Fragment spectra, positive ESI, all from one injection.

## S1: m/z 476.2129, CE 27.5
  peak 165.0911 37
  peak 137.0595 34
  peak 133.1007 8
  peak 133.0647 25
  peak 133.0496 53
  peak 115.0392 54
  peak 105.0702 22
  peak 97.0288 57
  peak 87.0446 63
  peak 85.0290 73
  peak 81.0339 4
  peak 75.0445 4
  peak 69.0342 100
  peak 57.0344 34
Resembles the [M+NH4]+ spectrum of osmanthuside H (OCC1(O)COC(OCC2OC(OCCc3ccc(O)cc3)C(O)C(O)C2O)C1O, m/z 450.1970); the precursor differs by +C2H2. That gives C21H30O11 ([M+NH4]+). The link is tentative.
Fragment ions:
57.0344 C3H5O+
69.0342 C4H5O+
81.0339 C5H5O+
85.0290 C4H5O2+
87.0446 C4H7O2+
97.0288 C5H5O2+
105.0702 C8H9+
115.0392 C5H7O3+
133.0496 C5H9O4+
133.1007 C10H13+
137.0595 C8H9O2+

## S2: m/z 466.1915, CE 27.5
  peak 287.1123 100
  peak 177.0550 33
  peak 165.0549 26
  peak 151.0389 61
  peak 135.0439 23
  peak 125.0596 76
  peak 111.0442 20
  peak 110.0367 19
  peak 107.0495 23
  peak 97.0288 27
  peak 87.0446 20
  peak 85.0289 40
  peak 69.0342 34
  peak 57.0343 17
Ion C19H32NO12+, likely [M+NH4]+ of C19H28O12; structure open. Confidence 0.99.
Fragment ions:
57.0343 C3H5O+
69.0342 C4H5O+
85.0289 C4H5O2+
87.0446 C4H7O2+
97.0288 C5H5O2+
107.0495 C7H7O+
110.0367 C6H6O2+•
111.0442 C6H7O2+
125.0596 C7H9O2+
135.0439 C8H7O2+
151.0389 C8H7O3+
165.0549 C9H9O3+
177.0550 C10H9O3+
287.1123 C13H19O7+

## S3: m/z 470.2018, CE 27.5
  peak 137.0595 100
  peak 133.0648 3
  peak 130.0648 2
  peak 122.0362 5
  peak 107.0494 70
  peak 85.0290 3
Ion C22H32NO10+, likely [M+NH4]+ of C22H28O10; structure open. Confidence 0.97.
Fragment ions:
107.0494 C7H7O+
137.0595 C8H9O2+

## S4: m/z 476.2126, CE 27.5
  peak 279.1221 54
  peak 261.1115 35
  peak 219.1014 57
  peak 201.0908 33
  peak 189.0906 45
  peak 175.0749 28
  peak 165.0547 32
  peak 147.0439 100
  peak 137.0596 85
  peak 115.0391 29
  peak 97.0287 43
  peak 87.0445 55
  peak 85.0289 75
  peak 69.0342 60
Ion C21H34NO11+, likely [M+NH4]+ of C21H30O11; structure open. Confidence 0.99.
Candidates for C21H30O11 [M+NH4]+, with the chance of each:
2-Methoxy-4-allylphenyl 6-O-apio-furanosyl-glucopyranoside, C=CCc1ccc(OC2OC(COC3OCC(O)(CO)C3O)C(O)C(O)C2O)c(OC)c1, p=0.11
COc1cc(CC=CC2OC(COC3OCC(O)(CO)C3O)C(O)C(O)C2O)ccc1O (in silico), p=0.04
none of these, p=0.85
Fragment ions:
69.0342 C4H5O+
85.0289 C4H5O2+
87.0445 C4H7O2+
97.0287 C5H5O2+
115.0391 C5H7O3+
137.0596 C8H9O2+
147.0439 C9H7O2+
165.0547 C9H9O3+
175.0749 C11H11O2+
189.0906 C12H13O2+
201.0908 C13H13O2+
219.1014 C13H15O3+
261.1115 C15H17O4+
279.1221 C15H19O5+

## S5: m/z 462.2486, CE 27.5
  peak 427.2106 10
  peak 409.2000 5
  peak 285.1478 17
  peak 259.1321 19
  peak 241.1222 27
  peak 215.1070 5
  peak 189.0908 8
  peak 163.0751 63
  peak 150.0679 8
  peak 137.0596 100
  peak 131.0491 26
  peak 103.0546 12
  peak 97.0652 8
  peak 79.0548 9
Ion C25H36NO7+, likely [M+NH4]+ of C25H32O7; structure open. Confidence 0.99.
Fragment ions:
79.0548 C6H7+
97.0652 C6H9O+
103.0546 C8H7+
131.0491 C9H7O+
137.0596 C8H9O2+
163.0751 C10H11O2+
189.0908 C12H13O2+
215.1070 C14H15O2+
241.1222 C16H17O2+
259.1321 C16H19O3+
285.1478 C18H21O3+
409.2000 C25H29O5+
427.2106 C25H31O6+

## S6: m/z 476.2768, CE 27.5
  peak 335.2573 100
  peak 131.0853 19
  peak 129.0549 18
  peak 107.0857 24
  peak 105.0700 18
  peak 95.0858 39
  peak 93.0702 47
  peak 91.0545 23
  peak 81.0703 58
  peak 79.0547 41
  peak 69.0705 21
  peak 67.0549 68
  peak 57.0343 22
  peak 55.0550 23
Lipid: LPE 18:3 (C23H42NO7P, [M+H]+). Double-bond position and branching are not determined.
Fragment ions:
55.0550 C4H7+
57.0343 C3H5O+
67.0549 C5H7+
69.0705 C5H9+
79.0547 C6H7+
81.0703 C6H9+
91.0545 C7H7+
93.0702 C7H9+
95.0858 C7H11+
105.0700 C8H9+
107.0857 C8H11+
129.0549 C6H9O3+
131.0853 C10H11+
335.2573 C21H35O3+

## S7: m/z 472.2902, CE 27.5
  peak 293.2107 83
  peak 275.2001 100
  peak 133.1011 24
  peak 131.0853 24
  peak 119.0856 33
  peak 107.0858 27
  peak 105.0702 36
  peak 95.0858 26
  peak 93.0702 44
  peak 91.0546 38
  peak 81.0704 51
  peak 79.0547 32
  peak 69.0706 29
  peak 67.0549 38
Ion C24H42NO8+, likely [M+NH4]+ of C24H38O8; structure open. Confidence 0.98.
Fragment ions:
67.0549 C5H7+
69.0706 C5H9+
79.0547 C6H7+
81.0704 C6H9+
91.0546 C7H7+
93.0702 C7H9+
95.0858 C7H11+
105.0702 C8H9+
107.0858 C8H11+
119.0856 C9H11+
131.0853 C10H11+
133.1011 C10H13+
275.2001 C18H27O2+
293.2107 C18H29O3+

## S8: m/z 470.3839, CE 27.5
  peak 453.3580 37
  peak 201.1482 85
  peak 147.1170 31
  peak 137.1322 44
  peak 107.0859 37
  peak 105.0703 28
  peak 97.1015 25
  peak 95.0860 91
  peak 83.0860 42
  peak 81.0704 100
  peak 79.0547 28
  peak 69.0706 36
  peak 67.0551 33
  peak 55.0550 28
Ion C27H52NO5+, likely [M+NH4]+ of C27H48O5; structure open. Confidence 0.80.
Fragment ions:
55.0550 C4H7+
67.0551 C5H7+
69.0706 C5H9+
79.0547 C6H7+
81.0704 C6H9+
83.0860 C6H11+
95.0860 C7H11+
97.1015 C7H13+
105.0703 C8H9+
107.0859 C8H11+
137.1322 C10H17+
147.1170 C11H15+
201.1482 C11H21O3+
453.3580 C27H49O5+

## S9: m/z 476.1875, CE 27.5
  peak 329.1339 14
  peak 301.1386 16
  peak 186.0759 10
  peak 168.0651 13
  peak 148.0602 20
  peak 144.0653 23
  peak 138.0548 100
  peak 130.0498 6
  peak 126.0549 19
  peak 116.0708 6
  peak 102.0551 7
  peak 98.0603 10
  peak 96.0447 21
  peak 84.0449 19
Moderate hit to (anNAM)-Ae, CC(=O)NC1C2OCC(O2)C(O)C1OC(C)C(=O)NC(C)C(=O)NC(CCC(=O)O)C(=O)O; C19H29N3O11 as [M+H]+. The formula is firmer than the structure. Class: Organic acids and derivatives > Carboxylic acids and derivatives.
Fragment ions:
98.0603 C5H8NO+
102.0551 C4H8NO2+
116.0708 C5H10NO2+
126.0549 C6H8NO2+
130.0498 C5H8NO3+
138.0548 C7H8NO2+
144.0653 C6H10NO3+
148.0602 C5H10NO4+
168.0651 C8H10NO3+
186.0759 C8H12NO4+
301.1386 C13H21N2O6+
329.1339 C14H21N2O7+

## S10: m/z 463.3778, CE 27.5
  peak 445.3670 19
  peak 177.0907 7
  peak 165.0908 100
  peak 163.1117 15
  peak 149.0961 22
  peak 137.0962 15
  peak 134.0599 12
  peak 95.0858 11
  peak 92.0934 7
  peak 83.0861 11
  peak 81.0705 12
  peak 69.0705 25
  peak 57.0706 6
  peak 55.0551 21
Ion formula C29H51O4+; adduct and structure open. Confidence 1.00.
Fragment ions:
55.0551 C4H7+
57.0706 C4H9+
69.0705 C5H9+
81.0705 C6H9+
83.0861 C6H11+
95.0858 C7H11+
137.0962 C9H13O+
149.0961 C10H13O+
163.1117 C11H15O+
165.0908 C10H13O2+
177.0907 C11H13O2+
445.3670 C29H49O3+

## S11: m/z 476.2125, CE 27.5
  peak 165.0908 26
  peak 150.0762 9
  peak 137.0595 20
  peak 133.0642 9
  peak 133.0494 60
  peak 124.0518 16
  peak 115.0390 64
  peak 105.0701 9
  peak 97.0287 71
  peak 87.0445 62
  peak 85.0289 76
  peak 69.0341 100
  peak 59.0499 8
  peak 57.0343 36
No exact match. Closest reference: Darendoside A, OCC1OC(OCCc2ccc(O)cc2)C(OC2OCC(O)(CO)C2O)C(O)C1O ([M+NH4]+ 450.1970), shifted by +26.0157 (+C2H2). Likely C21H30O11, observed as [M+NH4]+. Most simply C2H2 more (two carbons and a double bond), position undetermined. The scaffold is a hypothesis.
Fragment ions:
57.0343 C3H5O+
59.0499 C3H7O+
69.0341 C4H5O+
85.0289 C4H5O2+
87.0445 C4H7O2+
97.0287 C5H5O2+
115.0390 C5H7O3+
124.0518 C7H8O2+•
133.0494 C5H9O4+
137.0595 C8H9O2+
150.0762 C5H12NO4+

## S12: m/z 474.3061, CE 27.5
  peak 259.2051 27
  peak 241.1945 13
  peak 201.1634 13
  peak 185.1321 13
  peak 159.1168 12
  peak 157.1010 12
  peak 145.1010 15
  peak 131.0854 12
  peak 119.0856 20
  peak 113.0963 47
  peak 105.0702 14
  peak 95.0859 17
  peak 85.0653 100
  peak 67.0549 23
Ion C24H44NO8+, likely [M+NH4]+ of C24H40O8; structure open. Confidence 0.92.
Fragment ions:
67.0549 C5H7+
85.0653 C5H9O+
95.0859 C7H11+
105.0702 C8H9+
113.0963 C7H13O+
119.0856 C9H11+
131.0854 C10H11+
145.1010 C11H13+
157.1010 C12H13+
159.1168 C12H15+
185.1321 C14H17+
201.1634 C15H21+
241.1945 C18H25+
259.2051 C18H27O+

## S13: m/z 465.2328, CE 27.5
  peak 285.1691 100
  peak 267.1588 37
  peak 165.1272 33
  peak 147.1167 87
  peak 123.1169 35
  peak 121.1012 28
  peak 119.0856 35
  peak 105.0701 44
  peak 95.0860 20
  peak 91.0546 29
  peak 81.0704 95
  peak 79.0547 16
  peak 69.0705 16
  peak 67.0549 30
Ion C21H37O11+, likely [M+H]+ of C21H36O11; structure open. Confidence 0.90.
Fragment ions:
67.0549 C5H7+
69.0705 C5H9+
79.0547 C6H7+
81.0704 C6H9+
91.0546 C7H7+
95.0860 C7H11+
105.0701 C8H9+
119.0856 C9H11+
121.1012 C9H13+
123.1169 C9H15+
147.1167 C11H15+
165.1272 C11H17O+
267.1588 C15H23O4+
285.1691 C15H25O5+

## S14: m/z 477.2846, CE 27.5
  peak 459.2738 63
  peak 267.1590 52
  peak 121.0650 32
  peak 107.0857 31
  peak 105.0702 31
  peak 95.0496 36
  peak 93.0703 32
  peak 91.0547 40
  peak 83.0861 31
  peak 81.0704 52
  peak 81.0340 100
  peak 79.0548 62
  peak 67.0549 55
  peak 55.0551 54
Ion formula C27H41O7+; adduct and structure open. Confidence 0.97.
Fragment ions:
55.0551 C4H7+
67.0549 C5H7+
79.0548 C6H7+
81.0340 C5H5O+
81.0704 C6H9+
83.0861 C6H11+
91.0547 C7H7+
93.0703 C7H9+
95.0496 C6H7O+
105.0702 C8H9+
107.0857 C8H11+
121.0650 C8H9O+
267.1590 C15H23O4+
459.2738 C27H39O6+

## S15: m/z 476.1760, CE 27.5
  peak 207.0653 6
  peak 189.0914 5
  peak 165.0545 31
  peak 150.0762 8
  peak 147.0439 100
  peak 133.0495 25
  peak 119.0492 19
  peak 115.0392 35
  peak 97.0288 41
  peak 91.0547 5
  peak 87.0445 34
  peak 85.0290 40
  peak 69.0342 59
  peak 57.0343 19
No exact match. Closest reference: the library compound, C=C(C(=O)OCC1OC(OC(=O)C=Cc2ccccc2)C(O)C(O)C1O)C(O)CO ([M+NH4]+ 442.1708), shifted by +34.0055 (+H2O2). Likely C20H26O12, observed as [M+NH4]+. Treat the relationship as a lead only.
Fragment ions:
57.0343 C3H5O+
69.0342 C4H5O+
85.0290 C4H5O2+
87.0445 C4H7O2+
91.0547 C7H7+
97.0288 C5H5O2+
115.0392 C5H7O3+
119.0492 C8H7O+
133.0495 C5H9O4+
147.0439 C9H7O2+
165.0545 C9H9O3+

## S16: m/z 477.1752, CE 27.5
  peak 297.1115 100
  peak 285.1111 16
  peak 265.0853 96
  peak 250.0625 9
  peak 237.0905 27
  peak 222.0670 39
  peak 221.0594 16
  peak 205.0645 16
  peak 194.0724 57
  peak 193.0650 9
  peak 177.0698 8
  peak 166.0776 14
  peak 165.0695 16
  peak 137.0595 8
Ion formula C24H29O10+; adduct and structure open. Confidence 0.96.
Fragment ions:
137.0595 C8H9O2+
165.0695 C13H9+
166.0776 C13H10+•
177.0698 C14H9+
193.0650 C14H9O+
194.0724 C14H10O+•
205.0645 C15H9O+
221.0594 C15H9O2+
222.0670 C15H10O2+•
237.0905 C16H13O2+
265.0853 C17H13O3+
297.1115 C18H17O4+

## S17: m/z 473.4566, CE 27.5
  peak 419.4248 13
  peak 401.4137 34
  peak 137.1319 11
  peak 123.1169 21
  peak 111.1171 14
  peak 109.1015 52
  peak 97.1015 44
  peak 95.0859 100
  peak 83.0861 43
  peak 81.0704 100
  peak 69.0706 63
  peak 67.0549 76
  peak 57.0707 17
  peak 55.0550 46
Ion C29H61O4+, likely [M+H]+ of C29H60O4; structure open. Likely class: Fatty Acyls. Confidence 0.94.
Fragment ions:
55.0550 C4H7+
57.0707 C4H9+
67.0549 C5H7+
69.0706 C5H9+
81.0704 C6H9+
83.0861 C6H11+
95.0859 C7H11+
97.1015 C7H13+
109.1015 C8H13+
111.1171 C8H15+
123.1169 C9H15+
137.1319 C10H17+
401.4137 C29H53+
419.4248 C29H55O+

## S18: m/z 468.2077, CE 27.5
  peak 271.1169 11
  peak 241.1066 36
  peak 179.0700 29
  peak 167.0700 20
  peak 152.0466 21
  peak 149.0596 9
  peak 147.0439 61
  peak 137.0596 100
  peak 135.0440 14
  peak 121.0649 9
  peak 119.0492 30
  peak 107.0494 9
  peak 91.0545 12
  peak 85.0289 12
Ion C19H34NO12+, likely [M+NH4]+ of C19H30O12; structure open. Confidence 1.00.
Fragment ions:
85.0289 C4H5O2+
91.0545 C7H7+
107.0494 C7H7O+
119.0492 C8H7O+
121.0649 C8H9O+
135.0440 C8H7O2+
137.0596 C8H9O2+
147.0439 C9H7O2+
149.0596 C9H9O2+
152.0466 C8H8O3+•
167.0700 C9H11O3+
179.0700 C10H11O3+
241.1066 C12H17O5+
271.1169 C13H19O6+

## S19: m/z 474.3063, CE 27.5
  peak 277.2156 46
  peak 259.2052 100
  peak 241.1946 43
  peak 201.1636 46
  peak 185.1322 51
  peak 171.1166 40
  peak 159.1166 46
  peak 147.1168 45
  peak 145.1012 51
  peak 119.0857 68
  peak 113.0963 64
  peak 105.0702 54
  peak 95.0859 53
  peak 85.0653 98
Ion C24H44NO8+, likely [M+NH4]+ of C24H40O8; structure open. Confidence 0.92.
Fragment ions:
85.0653 C5H9O+
95.0859 C7H11+
105.0702 C8H9+
113.0963 C7H13O+
119.0857 C9H11+
145.1012 C11H13+
147.1168 C11H15+
159.1166 C12H15+
171.1166 C13H15+
185.1322 C14H17+
201.1636 C15H21+
241.1946 C18H25+
259.2052 C18H27O+
277.2156 C18H29O2+

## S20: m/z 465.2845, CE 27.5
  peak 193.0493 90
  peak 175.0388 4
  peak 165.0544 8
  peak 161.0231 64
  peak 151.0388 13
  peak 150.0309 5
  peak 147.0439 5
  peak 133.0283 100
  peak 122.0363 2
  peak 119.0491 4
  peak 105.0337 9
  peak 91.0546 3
Ion formula C26H41O7+; adduct and structure open. Likely class: Cinnamic acids and derivatives. Confidence 0.99.
Fragment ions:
105.0337 C7H5O+
119.0491 C8H7O+
133.0283 C8H5O2+
147.0439 C9H7O2+
151.0388 C8H7O3+
161.0231 C9H5O3+
165.0544 C9H9O3+
193.0493 C10H9O4+

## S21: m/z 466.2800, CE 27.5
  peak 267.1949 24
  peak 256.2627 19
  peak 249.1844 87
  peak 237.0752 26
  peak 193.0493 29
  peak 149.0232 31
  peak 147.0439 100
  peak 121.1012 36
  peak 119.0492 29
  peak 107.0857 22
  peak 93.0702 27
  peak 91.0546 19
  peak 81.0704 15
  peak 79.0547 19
Ion C25H40NO7+, likely [M+NH4]+ of C25H36O7; structure open. Confidence 0.97.
Fragment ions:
79.0547 C6H7+
81.0704 C6H9+
91.0546 C7H7+
93.0702 C7H9+
107.0857 C8H11+
119.0492 C8H7O+
121.1012 C9H13+
147.0439 C9H7O2+
149.0232 C8H5O3+
193.0493 C10H9O4+
237.0752 C12H13O5+
249.1844 C16H25O2+
256.2627 C16H34NO+
267.1949 C16H27O3+

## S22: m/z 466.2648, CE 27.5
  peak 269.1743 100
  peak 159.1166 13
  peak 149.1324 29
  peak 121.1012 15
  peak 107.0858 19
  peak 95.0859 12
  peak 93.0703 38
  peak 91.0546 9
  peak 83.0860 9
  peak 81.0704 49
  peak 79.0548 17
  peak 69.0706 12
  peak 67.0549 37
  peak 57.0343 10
Ion C21H40NO10+, likely [M+NH4]+ of C21H36O10; structure open. Confidence 0.98.
Fragment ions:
57.0343 C3H5O+
67.0549 C5H7+
69.0706 C5H9+
79.0548 C6H7+
81.0704 C6H9+
83.0860 C6H11+
91.0546 C7H7+
93.0703 C7H9+
95.0859 C7H11+
107.0858 C8H11+
121.1012 C9H13+
149.1324 C11H17+
159.1166 C12H15+
269.1743 C15H25O4+

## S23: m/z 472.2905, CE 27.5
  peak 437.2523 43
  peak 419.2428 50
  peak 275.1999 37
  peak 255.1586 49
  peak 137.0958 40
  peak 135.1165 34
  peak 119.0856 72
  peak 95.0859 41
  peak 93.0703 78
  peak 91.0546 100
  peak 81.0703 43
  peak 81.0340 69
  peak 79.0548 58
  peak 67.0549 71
Ion C24H42NO8+, likely [M+NH4]+ of C24H38O8; structure open. Confidence 0.98.
Fragment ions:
67.0549 C5H7+
79.0548 C6H7+
81.0340 C5H5O+
81.0703 C6H9+
91.0546 C7H7+
93.0703 C7H9+
95.0859 C7H11+
119.0856 C9H11+
135.1165 C10H15+
137.0958 C9H13O+
255.1586 C14H23O4+
275.1999 C18H27O2+
419.2428 C24H35O6+
437.2523 C24H37O7+

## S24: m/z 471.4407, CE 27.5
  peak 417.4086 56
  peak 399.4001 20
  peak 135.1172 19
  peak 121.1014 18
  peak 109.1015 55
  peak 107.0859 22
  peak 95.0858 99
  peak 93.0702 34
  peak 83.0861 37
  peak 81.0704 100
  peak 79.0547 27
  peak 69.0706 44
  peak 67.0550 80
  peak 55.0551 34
Ion C29H59O4+, likely [M+H]+ of C29H58O4; structure open. Confidence 0.92.
Fragment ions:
55.0551 C4H7+
67.0550 C5H7+
69.0706 C5H9+
79.0547 C6H7+
81.0704 C6H9+
83.0861 C6H11+
93.0702 C7H9+
95.0858 C7H11+
107.0859 C8H11+
109.1015 C8H13+
121.1014 C9H13+
135.1172 C10H15+
399.4001 C29H51+
417.4086 C29H53O+

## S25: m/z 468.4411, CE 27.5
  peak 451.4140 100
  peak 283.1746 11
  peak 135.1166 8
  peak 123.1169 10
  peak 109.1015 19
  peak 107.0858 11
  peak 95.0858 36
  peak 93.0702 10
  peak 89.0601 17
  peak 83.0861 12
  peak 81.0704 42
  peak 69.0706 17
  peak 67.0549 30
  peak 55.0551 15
Ion formula C29H58NO3+; adduct and structure open. Confidence 1.00.
Fragment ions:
55.0551 C4H7+
67.0549 C5H7+
69.0706 C5H9+
81.0704 C6H9+
83.0861 C6H11+
93.0702 C7H9+
95.0858 C7H11+
107.0858 C8H11+
109.1015 C8H13+
123.1169 C9H15+
135.1166 C10H15+
451.4140 C29H55O3+

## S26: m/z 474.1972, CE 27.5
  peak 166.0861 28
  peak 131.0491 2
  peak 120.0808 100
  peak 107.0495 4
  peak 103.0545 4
Ion formula C21H32NO11+; adduct and structure open. Confidence 0.98.
Fragment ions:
103.0545 C8H7+
120.0808 C8H10N+
166.0861 C9H12NO2+

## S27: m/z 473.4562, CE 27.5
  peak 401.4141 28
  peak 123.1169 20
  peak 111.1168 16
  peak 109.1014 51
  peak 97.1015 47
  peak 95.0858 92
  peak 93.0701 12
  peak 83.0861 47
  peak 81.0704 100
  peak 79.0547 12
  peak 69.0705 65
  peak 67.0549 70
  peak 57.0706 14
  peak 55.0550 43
Ion C29H61O4+, likely [M+H]+ of C29H60O4; structure open. Confidence 0.95.
Fragment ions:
55.0550 C4H7+
57.0706 C4H9+
67.0549 C5H7+
69.0705 C5H9+
79.0547 C6H7+
81.0704 C6H9+
83.0861 C6H11+
93.0701 C7H9+
95.0858 C7H11+
97.1015 C7H13+
109.1014 C8H13+
111.1168 C8H15+
123.1169 C9H15+
401.4141 C29H53+

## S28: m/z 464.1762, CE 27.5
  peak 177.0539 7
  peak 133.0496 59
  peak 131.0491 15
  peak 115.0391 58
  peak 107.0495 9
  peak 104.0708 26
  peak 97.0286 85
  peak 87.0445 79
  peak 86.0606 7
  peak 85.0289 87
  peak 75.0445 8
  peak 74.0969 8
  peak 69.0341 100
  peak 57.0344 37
Ion formula C19H30NO12+; adduct and structure open. Likely class: Organooxygen compounds. Confidence 1.00.
Fragment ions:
57.0344 C3H5O+
69.0341 C4H5O+
75.0445 C3H7O2+
85.0289 C4H5O2+
87.0445 C4H7O2+
97.0286 C5H5O2+
107.0495 C7H7O+
115.0391 C5H7O3+
131.0491 C9H7O+
133.0496 C5H9O4+
177.0539 C10H9O3+

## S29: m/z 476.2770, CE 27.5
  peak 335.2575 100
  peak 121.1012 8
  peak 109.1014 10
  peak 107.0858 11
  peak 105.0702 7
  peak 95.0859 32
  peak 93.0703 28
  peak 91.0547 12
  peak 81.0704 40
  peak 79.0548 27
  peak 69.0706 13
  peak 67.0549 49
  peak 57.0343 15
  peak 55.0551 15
Level 3: LPE 18:3 | C23H42NO7P | [M+H]+. The chain is known only by its carbons and double bonds.
Fragment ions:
55.0551 C4H7+
57.0343 C3H5O+
67.0549 C5H7+
69.0706 C5H9+
79.0548 C6H7+
81.0704 C6H9+
91.0547 C7H7+
93.0703 C7H9+
95.0859 C7H11+
105.0702 C8H9+
107.0858 C8H11+
109.1014 C8H13+
121.1012 C9H13+
335.2575 C21H35O3+

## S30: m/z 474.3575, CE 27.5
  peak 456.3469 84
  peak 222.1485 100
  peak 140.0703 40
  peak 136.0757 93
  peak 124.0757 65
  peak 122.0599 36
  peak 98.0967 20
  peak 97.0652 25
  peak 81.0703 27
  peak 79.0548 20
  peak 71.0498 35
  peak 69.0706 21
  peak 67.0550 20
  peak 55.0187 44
Ion formula C29H48NO4+; adduct and structure open. Confidence 0.96.
Fragment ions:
55.0187 C3H3O+
67.0550 C5H7+
69.0706 C5H9+
71.0498 C4H7O+
79.0548 C6H7+
81.0703 C6H9+
97.0652 C6H9O+
98.0967 C6H12N+
122.0599 C7H8NO+
124.0757 C7H10NO+
136.0757 C8H10NO+
140.0703 C7H10NO2+
222.1485 C13H20NO2+
456.3469 C29H46NO3+

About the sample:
Species named by the depositors: Cycas revoluta
Acquired on: Q Exactive
Study: Reference metabolome of Cycas revoluta, several tissues, redundant spectra removed
